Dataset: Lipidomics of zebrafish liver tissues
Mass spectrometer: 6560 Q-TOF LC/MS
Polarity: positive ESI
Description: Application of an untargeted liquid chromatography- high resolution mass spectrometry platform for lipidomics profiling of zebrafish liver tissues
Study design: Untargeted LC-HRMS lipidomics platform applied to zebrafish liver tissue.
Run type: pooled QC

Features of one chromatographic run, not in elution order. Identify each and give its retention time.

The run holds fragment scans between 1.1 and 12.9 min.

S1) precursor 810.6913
strong (>30%): 184.0725 264.2673 [C18H34N+] 630.6191 [C42H80NO2+] 810.6829 [C48H92NO8+ (precursor)]
medium (5-30%): 85.0278 [C4H5O2+] 104.9908 165.0926 229.1233 [C15H17O2+] 265.2704 278.2849 [C19H36N+] 385.3800 [C28H49+] 437.4158 [C32H53+] 511.3938 620.5482 [C35H74NO7+] 627.5335 630.6731 631.6191 [C46H79+] 646.5504 648.6259 [C42H82NO3+] 649.6345 751.5250
weak (<5%): 366.3615 495.4412 531.0972 537.4501 605.5604 632.6356 [C42H82NO2+] 751.5743
Head-group and chain ions give hexosylceramide: HexCer 18:1;O2/24:1, C48H91NO8, [M+H]+. RT = 7.1 min

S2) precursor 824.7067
strong (>30%): 164.0089 199.1343 [C14H17N+•] 264.2711 266.2819 278.2839 [C19H36N+] 408.3794 553.4466 [C33H61O6+] 644.6296 [C43H82NO2+]
medium (5-30%): 81.0694 [C6H9+] 165.0920 184.0725 [C9H12O4+•] 252.2672 [C17H34N+] 264.2886 396.3874 526.4095 [C30H56NO6+] 559.4612 644.7264 645.6368 [C47H81+] 708.6268 [C47H82NO3+]
Ion C49H94NO8+, likely [M+H]+ of C49H93NO8; structure open. RT = 7.2 min

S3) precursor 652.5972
strong (>30%): 353.3027 [C22H41O3+] 355.3199 [C22H43O3+] 617.5555 635.5557
medium (5-30%): 175.1514 293.2837 [C20H37O+] 325.2751 [C20H37O3+] 327.2880 [C20H39O3+] 337.2757 [C24H35N+•] 339.2889 [C21H39O3+] 340.2892 365.3003 367.3183 [C23H43O3+] 381.3329 616.5999 634.6426
weak (<5%): 379.3185 [C24H43O3+]
Ion C40H78NO5+, likely [M+NH4]+ of C40H74O5; structure open. RT = 7.1 min

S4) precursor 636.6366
strong (>30%): 264.2688 [C18H34N+]
medium (5-30%): 67.0530 120.0843 215.1770 250.2515 [C17H32N+] 252.2691 [C17H34N+] 265.2728 278.2829 [C19H36N+] 279.2927 282.2758 339.2869 [C21H39O3+] 600.6064 [C41H78NO+ (loss of 2 H2O)] 618.6138 [C41H80NO2+ (loss of H2O)]
weak (<5%): 135.1121 354.3787
Ion C41H82NO3+, likely [M+H]+ of C41H81NO3; structure open. Class: Sphingolipids. RT = 7.3 min

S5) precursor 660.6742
strong (>30%): 264.2657 660.6707 [C44H86NO2+ (precursor)]
medium (5-30%): 244.1656 282.2756 299.3483 368.3871 [C24H50NO+] 460.2818 527.4017 643.4727
weak (<5%): 133.0852
[M+H-H2O]+ of Cer 18:1;O2/26:0, C44H87NO3 (rule-based lipid annotation). RT = 7.5 min

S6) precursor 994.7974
strong (>30%): 199.1489 [C15H19+] 241.1546 649.5187 [C43H69O4+]
medium (5-30%): 67.0530 71.0480 [C4H7O+] 119.0835 135.1156 [C10H15+] 183.1168 [C14H15+] 227.1786 [C17H23+] 293.2249 [C22H29+] 311.2368 [C22H31O+] 339.2847 367.2674 650.5150 [C42H68NO4+]
Ion C65H104NO6+, likely [M+NH4]+ of C65H100O6; structure open. RT = 7.7 min

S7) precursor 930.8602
strong (>30%): 930.8492 [C59H112NO6+ (precursor)]
medium (5-30%): 107.0859 [C8H11+] 223.2050 [C15H27O+] 575.5042 [C37H67O4+] 603.5313 [C39H71O4+] 629.5469 [C41H73O4+] 631.5615 [C41H75O4+] 633.5811 [C41H77O4+] 634.5899 635.5873 657.5824 [C43H77O4+] 659.5865 913.8148 [C59H109O6+ (loss of NH3)]
weak (<5%): 339.2899 [C21H39O3+] 601.5176 [C39H69O4+] 660.6045 [C43H80O4+•]
The ion is C59H112NO6+. RT = 8.1 min
